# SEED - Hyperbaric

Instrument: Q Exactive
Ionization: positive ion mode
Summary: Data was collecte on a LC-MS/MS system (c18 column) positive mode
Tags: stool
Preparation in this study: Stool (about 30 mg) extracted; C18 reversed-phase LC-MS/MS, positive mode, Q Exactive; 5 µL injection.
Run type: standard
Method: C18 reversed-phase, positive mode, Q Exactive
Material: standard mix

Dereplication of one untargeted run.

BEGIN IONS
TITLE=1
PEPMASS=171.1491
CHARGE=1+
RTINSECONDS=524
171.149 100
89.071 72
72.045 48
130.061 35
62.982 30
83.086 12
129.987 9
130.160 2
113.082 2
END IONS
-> Ion C9H19N2O+, likely [M+H]+ of C9H18N2O; structure open.
Ranked candidates for C9H18N2O [M+H]+: 3-Cyclohexyl-1,1-dimethylurea, CN(C)C(=O)NC1CCCCC1 (0.32) | not listed (0.68)

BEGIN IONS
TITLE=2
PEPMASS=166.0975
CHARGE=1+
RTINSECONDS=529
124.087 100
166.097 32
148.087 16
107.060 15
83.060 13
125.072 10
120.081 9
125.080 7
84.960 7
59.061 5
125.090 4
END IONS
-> Ion C8H12N3O+, likely [M+H]+ of C8H11N3O; structure open.

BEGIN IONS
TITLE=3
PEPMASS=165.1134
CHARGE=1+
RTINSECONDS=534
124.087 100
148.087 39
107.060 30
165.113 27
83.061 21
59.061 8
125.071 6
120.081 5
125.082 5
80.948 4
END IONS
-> The ion is C8H13N4+.

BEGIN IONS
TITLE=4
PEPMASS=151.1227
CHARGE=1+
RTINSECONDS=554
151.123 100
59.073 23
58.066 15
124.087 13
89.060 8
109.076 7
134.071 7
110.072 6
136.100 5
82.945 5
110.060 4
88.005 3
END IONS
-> The ion is C9H15N2+.
Ranked candidates for C9H15N2 [M]+: trimethyl(pyridin-2-ylmethyl)azanium, C[N+](C)(C)Cc1ccccn1 (0.13) | trimethyl(pyridin-3-ylmethyl)azanium, C[N+](C)(C)Cc1cccnc1 (0.05) | not listed (0.82)

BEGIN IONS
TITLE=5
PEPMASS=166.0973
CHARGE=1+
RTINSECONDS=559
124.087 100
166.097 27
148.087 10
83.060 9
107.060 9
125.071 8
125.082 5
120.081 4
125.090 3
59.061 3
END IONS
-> Ion C8H12N3O+, likely [M+H]+ of C8H11N3O; structure open. Class: Organonitrogen compounds.
Ranked candidates for C8H11N3O [M+H]+: N-(4,6-dimethylpyrimidin-2-yl)acetamide, CC(=O)Nc1nc(C)cc(C)n1 (0.05) | N-(2,5-dimethylpyrimidin-4-yl)acetamide, CC(=O)Nc1nc(C)ncc1C (in silico) (0.05) | not listed (0.90)

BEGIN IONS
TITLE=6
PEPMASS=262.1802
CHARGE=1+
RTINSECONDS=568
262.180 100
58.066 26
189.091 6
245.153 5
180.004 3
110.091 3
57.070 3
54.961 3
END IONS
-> The ion is C16H24NO2+.

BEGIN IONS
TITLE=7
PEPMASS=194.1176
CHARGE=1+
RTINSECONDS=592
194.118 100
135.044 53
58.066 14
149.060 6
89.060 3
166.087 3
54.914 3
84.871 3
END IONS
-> The ion is C11H16NO2+.
Ranked candidates: (3-carboxyphenyl)methyl-trimethylazanium, C[N+](C)(C)Cc1cccc(C(=O)O)c1 as [M]+ (0.22) | (4-carboxyphenyl)methyl-trimethylazanium, C[N+](C)(C)Cc1ccc(C(=O)O)cc1 as [M]+ (0.17) | 1,3-Benzodioxolylbutanamine, CCC(N)Cc1ccc2c(c1)OCO2 as [M+H]+ (0.11) | C[N+](C)(C)CC(=O)c1ccc(O)cc1 as [M]+ (in silico) (0.03) | not listed (0.47)

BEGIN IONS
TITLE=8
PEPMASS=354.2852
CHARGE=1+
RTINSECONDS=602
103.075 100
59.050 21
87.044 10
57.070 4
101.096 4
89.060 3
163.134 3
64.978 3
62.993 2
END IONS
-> Ion C17H40NO6+, likely [M+NH4]+ of C17H36O6; structure open.
Ranked candidates for C17H36O6 [M+NH4]+: CCCCOCCOCCOCOCCOCCOCCCC (0.25) | not listed (0.75)

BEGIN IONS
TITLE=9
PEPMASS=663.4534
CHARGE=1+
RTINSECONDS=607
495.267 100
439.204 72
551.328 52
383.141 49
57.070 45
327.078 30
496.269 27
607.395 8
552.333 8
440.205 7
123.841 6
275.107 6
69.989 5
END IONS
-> The ion is C42H64O4P+. Class: Organic phosphoric acids and derivatives.

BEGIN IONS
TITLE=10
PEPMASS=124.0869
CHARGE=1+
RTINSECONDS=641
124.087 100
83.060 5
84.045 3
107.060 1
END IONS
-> The ion is C6H10N3+.

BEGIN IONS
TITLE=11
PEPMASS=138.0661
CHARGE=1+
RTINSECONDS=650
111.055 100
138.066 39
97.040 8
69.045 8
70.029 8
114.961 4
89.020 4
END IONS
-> The ion is C6H8N3O+.

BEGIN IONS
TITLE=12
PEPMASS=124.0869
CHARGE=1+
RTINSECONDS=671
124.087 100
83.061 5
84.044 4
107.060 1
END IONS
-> The ion is C6H10N3+.

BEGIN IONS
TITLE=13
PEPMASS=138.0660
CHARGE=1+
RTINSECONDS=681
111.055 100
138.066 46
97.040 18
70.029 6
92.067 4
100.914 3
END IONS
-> The ion is C6H8N3O+.

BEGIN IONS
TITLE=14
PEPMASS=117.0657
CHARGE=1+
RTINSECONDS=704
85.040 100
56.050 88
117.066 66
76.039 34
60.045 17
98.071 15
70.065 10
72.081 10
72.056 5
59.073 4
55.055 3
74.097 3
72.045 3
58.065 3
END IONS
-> The ion is C4H9N2O2+.

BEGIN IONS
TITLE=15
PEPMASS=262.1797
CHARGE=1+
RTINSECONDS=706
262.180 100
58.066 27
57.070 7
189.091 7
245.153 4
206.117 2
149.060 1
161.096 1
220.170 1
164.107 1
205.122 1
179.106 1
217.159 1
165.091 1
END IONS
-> The ion is C16H24NO2+.

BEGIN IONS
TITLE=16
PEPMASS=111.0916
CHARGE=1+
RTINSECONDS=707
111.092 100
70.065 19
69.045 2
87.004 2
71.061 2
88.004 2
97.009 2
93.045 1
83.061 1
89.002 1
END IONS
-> The ion is C6H11N2+.

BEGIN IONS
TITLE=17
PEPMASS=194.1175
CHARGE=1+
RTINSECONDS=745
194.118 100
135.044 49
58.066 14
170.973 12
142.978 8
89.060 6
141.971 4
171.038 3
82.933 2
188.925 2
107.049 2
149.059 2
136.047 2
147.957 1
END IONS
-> The ion is C11H16NO2+.
Ranked candidates: 4-[2-(methylamino)propyl]benzoic acid, CNC(C)Cc1ccc(C(=O)O)cc1 as [M+H]+ (0.06) | 3,4-Methylenedioxy-N-methylamphetamine (MDMA), CNC(C)Cc1ccc2c(c1)OCO2 as [M+H]+ (0.06) | (4-carboxyphenyl)methyl-trimethylazanium, C[N+](C)(C)Cc1ccc(C(=O)O)cc1 as [M]+ (0.05) | not listed (0.83)
